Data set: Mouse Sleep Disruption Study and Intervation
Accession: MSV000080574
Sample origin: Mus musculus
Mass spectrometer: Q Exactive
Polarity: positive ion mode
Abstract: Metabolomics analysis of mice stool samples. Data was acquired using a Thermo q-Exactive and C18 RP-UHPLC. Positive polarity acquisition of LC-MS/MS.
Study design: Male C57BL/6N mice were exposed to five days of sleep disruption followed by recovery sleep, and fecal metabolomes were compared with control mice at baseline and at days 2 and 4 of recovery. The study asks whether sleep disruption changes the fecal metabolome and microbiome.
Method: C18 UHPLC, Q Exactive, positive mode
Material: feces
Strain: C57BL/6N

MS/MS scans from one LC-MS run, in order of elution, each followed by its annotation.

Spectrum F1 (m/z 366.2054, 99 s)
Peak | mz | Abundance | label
1 | 70.0655 | 23 | C4H8N+
2 | 72.0811 | 37 | C4H10N+
3 | 86.0966 | 91 | C5H12N+
4 | 120.0808 | 100 | C8H10N+
5 | 155.0427 | 18 | 
6 | 173.0923 | 15 | C7H13N2O3+
7 | 219.1501 | 28 | C13H19N2O+
8 | 233.1648 | 31 | C14H21N2O+
9 | 254.1113 | 18 | 
10 | 268.1264 | 22 | 
ID: Composition C15H32N3O5S+; not identified further. This ion alone may not settle the call.

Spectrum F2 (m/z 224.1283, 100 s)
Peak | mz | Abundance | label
1 | 58.0656 | 14 | C3H8N+
2 | 93.0700 | 28 | C7H9+
3 | 121.0648 | 20 | C8H9O+
4 | 155.9748 | 14 | 
5 | 165.0547 | 41 | C9H9O3+ loss of C3H9N
6 | 177.9570 | 10 | 
7 | 178.0498 | 13 | 
8 | 200.9723 | 11 | 
9 | 206.0449 | 12 | 
10 | 224.1283 | 100 | C12H18NO3+ precursor
ID: Composition C12H18NO3+; not identified further.

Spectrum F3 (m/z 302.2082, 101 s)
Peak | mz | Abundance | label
1 | 70.0655 | 5 | C4H8N+
2 | 72.0811 | 8 | C4H10N+
3 | 86.0966 | 86 | C5H12N+
4 | 87.0997 | 5 | 
5 | 100.0506 | 8 | C3H6N3O+
6 | 118.0863 | 4 | C5H12NO2+
7 | 157.1337 | 100 | C8H17N2O+
8 | 158.1372 | 10 | 
9 | 185.1286 | 27 | C9H17N2O2+
ID: C14H28N3O4+; most likely C14H27N3O4 as [M+H]+. No structure assigned.
Candidates for C14H27N3O4 [M+H]+, with the chance of each: Ala-Ile-Val, CCC(C)C(NC(=O)C(C)N)C(=O)NC(C(=O)O)C(C)C, p=0.11 | Ala-Leu-Val, CC(C)CC(NC(=O)C(C)N)C(=O)NC(C(=O)O)C(C)C, p=0.05 | none of these, p=0.84

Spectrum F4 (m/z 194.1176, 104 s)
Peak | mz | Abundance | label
1 | 58.0657 | 17 | C3H8N+
2 | 59.0497 | 8 | C3H7O+
3 | 89.0598 | 8 | 
4 | 135.0441 | 53 | C8H7O2+ loss of C3H9N
5 | 136.0477 | 4 | 
6 | 138.0663 | 11 | 
7 | 145.0284 | 8 | 
8 | 170.9737 | 4 | 
9 | 177.0547 | 12 | 
10 | 194.1176 | 100 | C11H16NO2+ precursor
ID: Composition C11H16NO2+; not identified further.
Candidates for C11H16NO2 [M]+, with the chance of each: (4-carboxyphenyl)methyl-trimethylazanium, C[N+](C)(C)Cc1ccc(C(=O)O)cc1, p=0.15 | none of these, p=0.85

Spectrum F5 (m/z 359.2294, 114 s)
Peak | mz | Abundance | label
1 | 70.0655 | 21 | C4H8N+
2 | 72.0811 | 89 | C4H10N+
3 | 86.0966 | 100 | C5H12N+
4 | 116.0706 | 15 | C5H10NO2+
5 | 117.1023 | 12 | C5H13N2O+
6 | 143.1181 | 10 | C7H15N2O+
7 | 201.1233 | 15 | C9H17N2O3+
8 | 228.1348 | 14 | C10H18N3O3+
9 | 229.1185 | 16 | C10H17N2O4+
10 | 243.1337 | 20 | C11H19N2O4+
ID: C16H31N4O5+; most likely C16H30N4O5 as [M+H]+. No structure assigned.
Candidates for C16H30N4O5 [M+H]+, with the chance of each: Val-Gln-Ile, CCC(C)C(NC(=O)C(CCC(N)=O)NC(=O)C(N)C(C)C)C(=O)O, p=0.15 | Val-Gln-Leu, CC(C)CC(NC(=O)C(CCC(N)=O)NC(=O)C(N)C(C)C)C(=O)O, p=0.13 | none of these, p=0.72

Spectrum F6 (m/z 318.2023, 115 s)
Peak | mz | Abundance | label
1 | 70.0655 | 52 | C4H8N+
2 | 72.0811 | 100 | C4H10N+
3 | 84.0809 | 22 | C5H10N+
4 | 86.0965 | 76 | C5H12N+
5 | 118.0685 | 24 | 
6 | 120.0808 | 24 | C8H10N+
7 | 132.1018 | 24 | C6H14NO2+
8 | 159.1129 | 36 | C7H15N2O2+
9 | 187.1077 | 35 | C8H15N2O3+
10 | 219.1340 | 47 | C9H19N2O4+ loss of C5H9NO
ID: C14H28N3O5+; most likely C14H27N3O5 as [M+H]+. No structure assigned. Likely class: Polypeptides.
Candidates for C14H27N3O5 [M+H]+, with the chance of each: Val-Ser-Ile, CCC(C)C(NC(=O)C(CO)NC(=O)C(N)C(C)C)C(=O)O, p=0.20 | Val-Ser-Leu, CC(C)CC(NC(=O)C(CO)NC(=O)C(N)C(C)C)C(=O)O, p=0.04 | none of these, p=0.76

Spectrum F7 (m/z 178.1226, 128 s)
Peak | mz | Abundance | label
1 | 58.0656 | 20 | C3H8N+
2 | 91.0543 | 11 | C7H7+ loss of C4H9NO
3 | 119.0492 | 48 | C8H7O+ loss of C3H9N
4 | 120.0526 | 4 | 
5 | 128.9508 | 3 | 
6 | 146.9614 | 2 | 
7 | 178.1227 | 100 | C11H16NO+ precursor
ID: Composition C11H16NO+; not identified further. Likely class: Benzene and substituted derivatives.
Candidates for C11H16NO [M]+, with the chance of each: (3-formylphenyl)methyl-trimethylazanium, C[N+](C)(C)Cc1cccc(C=O)c1, p=0.34 | (2-formylphenyl)methyl-trimethylazanium, C[N+](C)(C)Cc1ccccc1C=O, p=0.27 | trimethyl(phenacyl)azanium, C[N+](C)(C)CC(=O)c1ccccc1, p=0.16 | (4-formylphenyl)methyl-trimethylazanium, C[N+](C)(C)Cc1ccc(C=O)cc1, p=0.04 | none of these, p=0.19

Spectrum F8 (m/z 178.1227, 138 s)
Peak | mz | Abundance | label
1 | 58.0656 | 21 | C3H8N+
2 | 59.0734 | 2 | 
3 | 91.0543 | 12 | C7H7+ loss of C4H9NO
4 | 119.0492 | 45 | C8H7O+ loss of C3H9N
5 | 119.0855 | 7 | C9H11+ loss of C2H5NO
6 | 120.0525 | 4 | 
7 | 128.9507 | 3 | 
8 | 133.1011 | 2 | C10H13+ loss of CH3NO
9 | 178.1227 | 100 | C11H16NO+ precursor
ID: Composition C11H16NO+; not identified further.
Candidates for C11H16NO [M]+, with the chance of each: (3-formylphenyl)methyl-trimethylazanium, C[N+](C)(C)Cc1cccc(C=O)c1, p=0.08 | (2-formylphenyl)methyl-trimethylazanium, C[N+](C)(C)Cc1ccccc1C=O, p=0.05 | none of these, p=0.87

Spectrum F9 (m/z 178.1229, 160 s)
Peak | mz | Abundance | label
1 | 58.0657 | 18 | C3H8N+
2 | 91.0543 | 11 | C7H7+ loss of C4H9NO
3 | 119.0492 | 48 | C8H7O+ loss of C3H9N
4 | 120.0525 | 4 | 
5 | 178.1227 | 100 | C11H16NO+ precursor
ID: Composition C11H16NO+; not identified further. Likely class: Benzene and substituted derivatives.
Candidates for C11H16NO [M]+, with the chance of each: (3-formylphenyl)methyl-trimethylazanium, C[N+](C)(C)Cc1cccc(C=O)c1, p=0.18 | (2-formylphenyl)methyl-trimethylazanium, C[N+](C)(C)Cc1ccccc1C=O, p=0.18 | trimethyl(phenacyl)azanium, C[N+](C)(C)CC(=O)c1ccccc1, p=0.16 | (4-formylphenyl)methyl-trimethylazanium, C[N+](C)(C)Cc1ccc(C=O)cc1, p=0.04 | none of these, p=0.44

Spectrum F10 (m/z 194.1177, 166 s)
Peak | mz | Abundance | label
1 | 58.0656 | 17 | C3H8N+
2 | 89.0599 | 7 | 
3 | 107.0491 | 3 | C7H7O+ loss of C4H9NO
4 | 135.0441 | 51 | C8H7O2+ loss of C3H9N
5 | 135.1168 | 6 | C10H15+ loss of CHNO2
6 | 136.0474 | 5 | 
7 | 138.0662 | 6 | 
8 | 145.0285 | 9 | 
9 | 177.0547 | 16 | 
10 | 194.1176 | 100 | C11H16NO2+ precursor
ID: Composition C11H16NO2+; not identified further.
Candidates for C11H16NO2 [M]+, with the chance of each: (4-carboxyphenyl)methyl-trimethylazanium, C[N+](C)(C)Cc1ccc(C(=O)O)cc1, p=0.15 | none of these, p=0.85

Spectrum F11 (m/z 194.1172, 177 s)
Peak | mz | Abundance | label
1 | 58.0656 | 18 | C3H8N+
2 | 59.0496 | 4 | C3H7O+
3 | 81.0699 | 3 | C6H9+
4 | 89.0598 | 7 | 
5 | 135.0439 | 55 | C8H7O2+ loss of C3H9N
6 | 136.0475 | 4 | 
7 | 138.0662 | 8 | 
8 | 145.0284 | 8 | 
9 | 177.0546 | 16 | 
10 | 194.1174 | 100 | C11H16NO2+ precursor
ID: Composition C11H16NO2+; not identified further.
Candidates for C11H16NO2 [M]+, with the chance of each: (4-carboxyphenyl)methyl-trimethylazanium, C[N+](C)(C)Cc1ccc(C(=O)O)cc1, p=0.15 | none of these, p=0.85

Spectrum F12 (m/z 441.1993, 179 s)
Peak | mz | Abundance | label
1 | 70.0654 | 6 | 
2 | 72.0810 | 7 | 
3 | 86.0965 | 9 | 
4 | 89.1074 | 5 | 
5 | 145.0284 | 23 | C9H5O2+
6 | 177.0546 | 100 | C10H9O3+
7 | 178.0582 | 10 | 
8 | 265.1544 | 32 | C14H21N2O3+
9 | 266.1581 | 4 | 
ID: Level 3: C24H28N2O6 | [M+H]+ | Diferuloyl putrescine or isomer | c1(OC)cc(C=CC(=O)NCCCCNC(=O)C=Cc2ccc(O)c(OC)c2)ccc1O. Belongs to Benzenoids > Phenols.

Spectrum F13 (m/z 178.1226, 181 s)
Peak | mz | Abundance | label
1 | 58.0656 | 19 | C3H8N+
2 | 91.0542 | 10 | C7H7+ loss of C4H9NO
3 | 119.0492 | 44 | C8H7O+ loss of C3H9N
4 | 120.0525 | 4 | 
5 | 128.9507 | 2 | 
6 | 178.1226 | 100 | C11H16NO+ precursor
ID: Composition C11H16NO+; not identified further.
Candidates for C11H16NO [M]+, with the chance of each: (3-formylphenyl)methyl-trimethylazanium, C[N+](C)(C)Cc1cccc(C=O)c1, p=0.34 | (2-formylphenyl)methyl-trimethylazanium, C[N+](C)(C)Cc1ccccc1C=O, p=0.27 | trimethyl(phenacyl)azanium, C[N+](C)(C)CC(=O)c1ccccc1, p=0.16 | (4-formylphenyl)methyl-trimethylazanium, C[N+](C)(C)Cc1ccc(C=O)cc1, p=0.04 | none of these, p=0.19

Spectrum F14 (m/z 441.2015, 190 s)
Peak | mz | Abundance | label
1 | 145.0284 | 21 | C9H5O2+
2 | 177.0546 | 100 | C10H9O3+ feruloyl acylium
3 | 178.0579 | 11 | 
4 | 265.1543 | 26 | C14H21N2O3+ (piece *NCCCCNC(=O)C=Cc1ccc(O)c(OC)c1)
5 | 266.1575 | 4 | 
ID: [M+H]+ of Diferuloyl putrescine (C24H28N2O6); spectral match. COc1cc(C=CC(=O)NCCCCNC(=O)C=Cc2ccc(O)c(OC)c2)ccc1O

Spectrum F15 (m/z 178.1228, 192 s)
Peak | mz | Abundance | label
1 | 58.0656 | 18 | C3H8N+
2 | 91.0542 | 10 | C7H7+ loss of C4H9NO
3 | 119.0491 | 47 | C8H7O+ loss of C3H9N
4 | 120.0524 | 4 | 
5 | 145.0286 | 3 | 
6 | 178.1226 | 100 | C11H16NO+ precursor
ID: Composition C11H16NO+; not identified further. Likely class: Benzene and substituted derivatives.
Candidates for C11H16NO [M]+, with the chance of each: (3-formylphenyl)methyl-trimethylazanium, C[N+](C)(C)Cc1cccc(C=O)c1, p=0.34 | (2-formylphenyl)methyl-trimethylazanium, C[N+](C)(C)Cc1ccccc1C=O, p=0.27 | trimethyl(phenacyl)azanium, C[N+](C)(C)CC(=O)c1ccccc1, p=0.16 | (4-formylphenyl)methyl-trimethylazanium, C[N+](C)(C)Cc1ccc(C=O)cc1, p=0.04 | none of these, p=0.19

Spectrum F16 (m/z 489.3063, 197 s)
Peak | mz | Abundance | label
1 | 70.0655 | 7 | C4H8N+
2 | 86.0965 | 100 | C5H12N+
3 | 116.0706 | 48 | C5H10NO2+
4 | 120.0807 | 50 | C8H10N+
5 | 229.1547 | 33 | C11H21N2O3+
6 | 233.1648 | 72 | C14H21N2O+
7 | 234.1683 | 11 | 
8 | 261.1595 | 73 | C15H21N2O2+
9 | 262.1626 | 11 | 
10 | 374.2440 | 8 | C21H32N3O3+
ID: C26H41N4O5+; most likely C26H40N4O5 as [M+H]+. No structure assigned.
Candidates for C26H40N4O5 [M+H]+, with the chance of each: CCC(C)C(N)C(=O)NC(Cc1ccccc1)C(=O)NC(C(=O)N1CCCC1C(=O)O)C(C)CC (in silico), p=0.09 | CCC(C)C(N)C(=O)NC(Cc1ccccc1)C(=O)NC(CC(C)C)C(=O)N1CCCC1C(=O)O (in silico), p=0.03 | CCC(C)C(NC(=O)C(Cc1ccccc1)NC(=O)C(N)CC(C)C)C(=O)N1CCCC1C(=O)O (in silico), p=0.03 | none of these, p=0.85

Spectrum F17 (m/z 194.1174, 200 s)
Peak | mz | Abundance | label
1 | 58.0656 | 16 | C3H8N+
2 | 79.0545 | 15 | C6H7+
3 | 93.0699 | 14 | C7H9+
4 | 107.0855 | 7 | C8H11+ loss of C3H5NO2
5 | 125.0597 | 7 | C7H9O2+ loss of C4H7N
6 | 135.0440 | 47 | C8H7O2+ loss of C3H9N
7 | 135.1167 | 32 | C10H15+ loss of CHNO2
8 | 138.0661 | 6 | 
9 | 177.0547 | 11 | 
10 | 194.1175 | 100 | C11H16NO2+ precursor
ID: Composition C11H16NO2+; not identified further.
Candidates for C11H16NO2 [M]+, with the chance of each: (4-carboxyphenyl)methyl-trimethylazanium, C[N+](C)(C)Cc1ccc(C(=O)O)cc1, p=0.30 | none of these, p=0.70

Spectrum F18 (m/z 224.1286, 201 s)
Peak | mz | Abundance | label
1 | 58.0656 | 11 | C3H8N+
2 | 93.0699 | 32 | C7H9+
3 | 113.9637 | 23 | 
4 | 121.0647 | 18 | C8H9O+
5 | 141.9585 | 21 | 
6 | 155.9744 | 17 | 
7 | 159.9691 | 19 | 
8 | 165.0547 | 41 | C9H9O3+ loss of C3H9N
9 | 200.9722 | 14 | 
10 | 224.1283 | 100 | C12H18NO3+ precursor
ID: Composition C12H18NO3+; not identified further.

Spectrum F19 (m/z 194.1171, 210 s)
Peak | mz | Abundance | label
1 | 58.0656 | 17 | C3H8N+
2 | 59.0497 | 3 | C3H7O+
3 | 89.0599 | 6 | 
4 | 135.0440 | 53 | C8H7O2+ loss of C3H9N
5 | 136.0474 | 4 | 
6 | 138.0662 | 6 | 
7 | 145.0285 | 7 | 
8 | 170.9729 | 3 | 
9 | 177.0546 | 11 | 
10 | 194.1174 | 100 | C11H16NO2+ precursor
ID: Composition C11H16NO2+; not identified further.
Candidates for C11H16NO2 [M]+, with the chance of each: (4-carboxyphenyl)methyl-trimethylazanium, C[N+](C)(C)Cc1ccc(C(=O)O)cc1, p=0.15 | none of these, p=0.85

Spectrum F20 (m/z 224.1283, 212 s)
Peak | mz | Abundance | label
1 | 58.0656 | 13 | C3H8N+
2 | 93.0699 | 32 | C7H9+
3 | 113.9636 | 26 | 
4 | 121.0646 | 20 | C8H9O+
5 | 141.9585 | 22 | 
6 | 155.9748 | 15 | 
7 | 159.9691 | 17 | 
8 | 165.0546 | 43 | C9H9O3+ loss of C3H9N
9 | 200.9725 | 13 | 
10 | 224.1283 | 100 | C12H18NO3+ precursor
ID: Composition C12H18NO3+; not identified further.

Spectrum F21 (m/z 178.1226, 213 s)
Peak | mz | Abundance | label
1 | 58.0656 | 20 | C3H8N+
2 | 91.0542 | 12 | C7H7+ loss of C4H9NO
3 | 119.0491 | 47 | C8H7O+ loss of C3H9N
4 | 120.0525 | 4 | 
5 | 145.0284 | 3 | 
6 | 178.1226 | 100 | C11H16NO+ precursor
ID: Composition C11H16NO+; not identified further. Likely class: Benzene and substituted derivatives.
Candidates for C11H16NO [M]+, with the chance of each: (3-formylphenyl)methyl-trimethylazanium, C[N+](C)(C)Cc1cccc(C=O)c1, p=0.34 | (2-formylphenyl)methyl-trimethylazanium, C[N+](C)(C)Cc1ccccc1C=O, p=0.27 | trimethyl(phenacyl)azanium, C[N+](C)(C)CC(=O)c1ccccc1, p=0.16 | (4-formylphenyl)methyl-trimethylazanium, C[N+](C)(C)Cc1ccc(C=O)cc1, p=0.04 | none of these, p=0.19

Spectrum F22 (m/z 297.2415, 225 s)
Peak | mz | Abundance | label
1 | 67.0545 | 32 | C5H7+
2 | 81.0700 | 58 | C6H9+
3 | 95.0855 | 69 | C7H11+
4 | 109.1012 | 42 | C8H13+
5 | 121.1011 | 24 | C9H13+
6 | 123.1167 | 25 | C9H15+
7 | 232.9279 | 22 | 
8 | 261.2209 | 32 | C18H29O+ loss of 2 H2O
9 | 279.2313 | 100 | C18H31O2+ loss of H2O
10 | 280.2346 | 21 | 
ID: Composition C18H33O3+; not identified further.

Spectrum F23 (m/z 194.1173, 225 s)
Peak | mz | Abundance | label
1 | 58.0656 | 18 | C3H8N+
2 | 81.0699 | 4 | C6H9+
3 | 89.0598 | 5 | 
4 | 93.0699 | 3 | C7H9+
5 | 135.0440 | 52 | C8H7O2+ loss of C3H9N
6 | 136.0470 | 6 | 
7 | 138.0662 | 6 | 
8 | 145.0284 | 6 | 
9 | 177.0547 | 11 | 
10 | 194.1174 | 100 | C11H16NO2+ precursor
ID: Composition C11H16NO2+; not identified further.
Candidates for C11H16NO2 [M]+, with the chance of each: (4-carboxyphenyl)methyl-trimethylazanium, C[N+](C)(C)Cc1ccc(C(=O)O)cc1, p=0.15 | none of these, p=0.85

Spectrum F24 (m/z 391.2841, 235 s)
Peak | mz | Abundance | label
1 | 81.0700 | 15 | C6H9+
2 | 147.1168 | 17 | C11H15+
3 | 149.0233 | 18 | C8H5O3+
4 | 159.1169 | 35 | C12H15+
5 | 161.1325 | 20 | C12H17+
6 | 173.1325 | 14 | C13H17+
7 | 337.2522 | 23 | C24H33O+ loss of 3 H2O
8 | 355.2633 | 100 | C24H35O2+ loss of 2 H2O
9 | 356.2667 | 32 | 
10 | 373.2738 | 21 | C24H37O3+ loss of H2O
ID: C24H39O4+; most likely C24H38O4 as [M+H]+. No structure assigned. Likely class: Steroids and steroid derivatives.
Candidates for C24H38O4 [M+H]+, with the chance of each: 3beta,6beta-Dihydroxychol-4-en-24-oic Acid, CC(CCC(=O)O)C1CCC2C3CC(O)C4=CC(O)CCC4(C)C3CCC12C, p=0.06 | 3beta,7beta-Dihydroxychol-5-en-24-oic Acid, CC(CCC(=O)O)C1CCC2C3C(O)C=C4CC(O)CCC4(C)C3CCC12C, p=0.06 | none of these, p=0.88

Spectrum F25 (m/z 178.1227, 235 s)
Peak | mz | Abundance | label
1 | 58.0656 | 19 | C3H8N+
2 | 91.0542 | 10 | C7H7+ loss of C4H9NO
3 | 119.0492 | 45 | C8H7O+ loss of C3H9N
4 | 120.0525 | 4 | 
5 | 178.1226 | 100 | C11H16NO+ precursor
ID: Composition C11H16NO+; not identified further. Likely class: Benzene and substituted derivatives.
Candidates for C11H16NO [M]+, with the chance of each: (3-formylphenyl)methyl-trimethylazanium, C[N+](C)(C)Cc1cccc(C=O)c1, p=0.34 | (2-formylphenyl)methyl-trimethylazanium, C[N+](C)(C)Cc1ccccc1C=O, p=0.27 | trimethyl(phenacyl)azanium, C[N+](C)(C)CC(=O)c1ccccc1, p=0.16 | (4-formylphenyl)methyl-trimethylazanium, C[N+](C)(C)Cc1ccc(C=O)cc1, p=0.04 | none of these, p=0.19

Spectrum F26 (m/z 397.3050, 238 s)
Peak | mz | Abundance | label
1 | 67.0545 | 4 | C5H7+
2 | 70.0655 | 4 | C4H8N+
3 | 74.0603 | 14 | C3H8NO+
4 | 81.0701 | 4 | C6H9+
5 | 86.0601 | 14 | C4H8NO+
6 | 95.0854 | 7 | C7H11+
7 | 109.1013 | 4 | C8H13+
8 | 121.1011 | 2 | C9H13+
9 | 379.2950 | 9 | C22H39N2O3+ loss of H2O
10 | 397.3038 | 100 | C22H41N2O4+ precursor
ID: C22H41N2O4+; most likely C22H40N2O4 as [M+H]+. No structure assigned.

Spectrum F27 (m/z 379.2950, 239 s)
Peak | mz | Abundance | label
1 | 67.0546 | 12 | C5H7+
2 | 72.0811 | 61 | C4H10N+
3 | 81.0701 | 15 | C6H9+
4 | 147.0804 | 12 | C10H11O+
5 | 245.1898 | 14 | C17H25O+
6 | 344.2582 | 43 | C22H34NO2+ loss of H2O + NH3
7 | 345.2619 | 11 | 
8 | 361.2849 | 100 | C22H37N2O2+ loss of H2O
9 | 362.2894 | 29 | 
10 | 379.2952 | 45 | C22H39N2O3+ precursor
ID: Composition C22H39N2O3+; not identified further.

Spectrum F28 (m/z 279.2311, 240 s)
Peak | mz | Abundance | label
1 | 67.0546 | 74 | C5H7+
2 | 80.9480 | 25 | 
3 | 81.0700 | 100 | C6H9+
4 | 95.0856 | 91 | C7H11+
5 | 109.1012 | 39 | C8H13+
6 | 124.0868 | 30 | 
7 | 149.0235 | 37 | 
8 | 156.0118 | 27 | 
9 | 204.0438 | 54 | 
10 | 279.2322 | 52 | C18H31O2+ precursor
ID: Composition C18H31O2+; not identified further.

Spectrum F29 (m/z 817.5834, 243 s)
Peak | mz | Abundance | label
1 | 147.1166 | 9 | C11H15+
2 | 159.1169 | 27 | C12H15+
3 | 161.1328 | 10 | C12H17+
4 | 173.1324 | 8 | C13H17+
5 | 337.2521 | 20 | C24H33O+
6 | 355.2631 | 100 | C24H35O2+
7 | 356.2661 | 22 | 
8 | 373.2737 | 70 | C24H37O3+
9 | 374.2766 | 16 | 
10 | 391.2841 | 15 | C24H39O4+
ID: Composition C48H81O10+; not identified further. Likely class: Steroids and steroid derivatives.
Candidates for C24H40O5 [2M+H]+, with the chance of each: Muricholic acid, CC(CCC(=O)O)C1CCC2C3C(O)C(O)C4CC(O)CCC4(C)C3CCC12C, p=0.30 | none of these, p=0.70

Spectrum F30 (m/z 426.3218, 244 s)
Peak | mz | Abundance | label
1 | 81.0701 | 7 | C6H9+
2 | 95.0855 | 6 | C7H11+
3 | 101.0599 | 6 | C5H9O2+ (piece *C(C)CCC(=O)O)
4 | 145.1012 | 6 | C11H13+
5 | 159.1167 | 8 | C12H15+
6 | 337.2516 | 6 | C24H33O+ loss of H11NO4
7 | 355.2633 | 100 | C24H35O2+ loss of H9NO3
8 | 356.2668 | 32 | 
9 | 373.2738 | 39 | C24H37O3+ loss of 2 H2O + NH3
10 | 374.2769 | 14 | 
ID: Putatively cholic acid (C24H40O5, [M+NH4]+): CC(CCC(=O)O)C1CCC2C3C(O)CC4CC(O)CCC4(C)C3CC(O)C12C. Class: Lipids and lipid-like molecules > Steroids and steroid derivatives.

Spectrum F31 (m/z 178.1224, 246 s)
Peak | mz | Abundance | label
1 | 58.0656 | 19 | C3H8N+
2 | 91.0542 | 11 | C7H7+ loss of C4H9NO
3 | 119.0492 | 49 | C8H7O+ loss of C3H9N
4 | 120.0524 | 5 | 
5 | 178.1226 | 100 | C11H16NO+ precursor
ID: Composition C11H16NO+; not identified further. Likely class: Benzene and substituted derivatives.
Candidates for C11H16NO [M]+, with the chance of each: (3-formylphenyl)methyl-trimethylazanium, C[N+](C)(C)Cc1cccc(C=O)c1, p=0.34 | (2-formylphenyl)methyl-trimethylazanium, C[N+](C)(C)Cc1ccccc1C=O, p=0.27 | trimethyl(phenacyl)azanium, C[N+](C)(C)CC(=O)c1ccccc1, p=0.16 | (4-formylphenyl)methyl-trimethylazanium, C[N+](C)(C)Cc1ccc(C=O)cc1, p=0.04 | none of these, p=0.19

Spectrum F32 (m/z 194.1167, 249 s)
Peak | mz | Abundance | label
1 | 58.0656 | 15 | C3H8N+
2 | 89.0596 | 5 | 
3 | 107.0489 | 3 | C7H7O+ loss of C4H9NO
4 | 135.0440 | 45 | C8H7O2+ loss of C3H9N
5 | 136.0472 | 4 | 
6 | 138.0662 | 5 | 
7 | 145.0285 | 4 | 
8 | 161.0603 | 3 | 
9 | 177.0546 | 9 | 
10 | 194.1174 | 100 | C11H16NO2+ precursor
ID: Composition C11H16NO2+; not identified further.
Candidates for C11H16NO2 [M]+, with the chance of each: (4-carboxyphenyl)methyl-trimethylazanium, C[N+](C)(C)Cc1ccc(C(=O)O)cc1, p=0.15 | none of these, p=0.85

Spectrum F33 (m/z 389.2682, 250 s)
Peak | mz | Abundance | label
1 | 81.0701 | 25 | C6H9+
2 | 95.0856 | 36 | C7H11+
3 | 133.1012 | 25 | C10H13+
4 | 135.1171 | 39 | C10H15+
5 | 147.1167 | 37 | C11H15+
6 | 189.1275 | 25 | C13H17O+
7 | 335.2361 | 56 | C24H31O+ loss of 3 H2O
8 | 353.2472 | 100 | C24H33O2+ loss of 2 H2O
9 | 354.2489 | 29 | 
10 | 371.2583 | 52 | C24H35O3+ loss of H2O
ID: Composition C24H37O4+; not identified further.
Candidates, with the chance of each: CC(CCC(=O)O)C1CCC2C3C(=O)C(O)C4CC(O)CCC4(C)C3CCC12C as [M+H-H2O]+, p=0.30 | 9(11),(5beta)-Cholenic acid-3alpha-ol-12-one, CC(CCC(=O)O)C1CCC2C3CCC4CC(O)CCC4(C)C3=CC(=O)C12C as [M+H]+, p=0.07 | 3beta-Hydroxy-11-oxo-5beta-chol-8-en-24-oic Acid, CC(CCC(=O)O)C1CCC2C3=C(C(=O)CC21C)C1(C)CCC(O)CC1CC3 as [M+H]+, p=0.05 | 3,6-Diketocholanic acid, CC(CCC(=O)O)C1CCC2C3CC(=O)C4CC(=O)CCC4(C)C3CCC12C as [M+H]+, p=0.04 | none of these, p=0.54

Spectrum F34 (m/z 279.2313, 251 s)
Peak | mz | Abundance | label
1 | 67.0546 | 65 | C5H7+
2 | 81.0700 | 99 | C6H9+
3 | 83.0857 | 14 | C6H11+
4 | 93.0699 | 14 | C7H9+
5 | 95.0855 | 100 | C7H11+
6 | 109.1012 | 51 | C8H13+
7 | 121.1012 | 22 | C9H13+
8 | 123.1167 | 24 | C9H15+
9 | 204.0437 | 15 | 
10 | 279.2314 | 26 | C18H31O2+ precursor
ID: Composition C18H31O2+; not identified further. Likely class: Fatty Acyls.

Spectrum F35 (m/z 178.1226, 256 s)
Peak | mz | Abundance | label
1 | 58.0656 | 20 | C3H8N+
2 | 91.0542 | 11 | C7H7+ loss of C4H9NO
3 | 119.0491 | 48 | C8H7O+ loss of C3H9N
4 | 120.0524 | 4 | 
5 | 178.1226 | 100 | C11H16NO+ precursor
ID: Composition C11H16NO+; not identified further. Likely class: Benzene and substituted derivatives.
Candidates for C11H16NO [M]+, with the chance of each: (3-formylphenyl)methyl-trimethylazanium, C[N+](C)(C)Cc1cccc(C=O)c1, p=0.34 | (2-formylphenyl)methyl-trimethylazanium, C[N+](C)(C)Cc1ccccc1C=O, p=0.27 | trimethyl(phenacyl)azanium, C[N+](C)(C)CC(=O)c1ccccc1, p=0.16 | (4-formylphenyl)methyl-trimethylazanium, C[N+](C)(C)Cc1ccc(C=O)cc1, p=0.04 | none of these, p=0.19

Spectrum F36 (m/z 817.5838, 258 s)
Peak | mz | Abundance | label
1 | 86.0964 | 9 | 
2 | 213.1638 | 4 | C16H21+
3 | 337.2527 | 7 | C24H33O+
4 | 355.2635 | 100 | C24H35O2+
5 | 356.2671 | 24 | 
6 | 373.2737 | 47 | C24H37O3+
7 | 374.2760 | 13 | 
ID: Composition C48H81O10+; not identified further. Likely class: Steroids and steroid derivatives.
Candidates for C24H40O5 [2M+H]+, with the chance of each: cholic acid, CC(CCC(=O)O)C1CCC2C3C(O)CC4CC(O)CCC4(C)C3CC(O)C12C, p=0.30 | none of these, p=0.70

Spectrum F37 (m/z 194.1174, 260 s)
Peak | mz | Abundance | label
1 | 58.0656 | 15 | C3H8N+
2 | 81.0700 | 2 | C6H9+
3 | 89.0597 | 5 | 
4 | 107.0489 | 3 | C7H7O+ loss of C4H9NO
5 | 135.0440 | 51 | C8H7O2+ loss of C3H9N
6 | 136.0475 | 5 | 
7 | 138.0659 | 5 | 
8 | 145.0283 | 5 | 
9 | 177.0547 | 8 | 
10 | 194.1175 | 100 | C11H16NO2+ precursor
ID: Composition C11H16NO2+; not identified further.
Candidates for C11H16NO2 [M]+, with the chance of each: (4-carboxyphenyl)methyl-trimethylazanium, C[N+](C)(C)Cc1ccc(C(=O)O)cc1, p=0.15 | none of these, p=0.85

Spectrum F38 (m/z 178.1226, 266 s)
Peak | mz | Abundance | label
1 | 57.0340 | 5 | C3H5O+
2 | 58.0656 | 21 | C3H8N+
3 | 91.0542 | 11 | C7H7+ loss of C4H9NO
4 | 119.0491 | 46 | C8H7O+ loss of C3H9N
5 | 120.0525 | 4 | 
6 | 178.1226 | 100 | C11H16NO+ precursor
ID: Composition C11H16NO+; not identified further. Likely class: Benzene and substituted derivatives.
Candidates for C11H16NO [M]+, with the chance of each: (3-formylphenyl)methyl-trimethylazanium, C[N+](C)(C)Cc1cccc(C=O)c1, p=0.34 | (2-formylphenyl)methyl-trimethylazanium, C[N+](C)(C)Cc1ccccc1C=O, p=0.27 | trimethyl(phenacyl)azanium, C[N+](C)(C)CC(=O)c1ccccc1, p=0.16 | (4-formylphenyl)methyl-trimethylazanium, C[N+](C)(C)Cc1ccc(C=O)cc1, p=0.04 | none of these, p=0.19
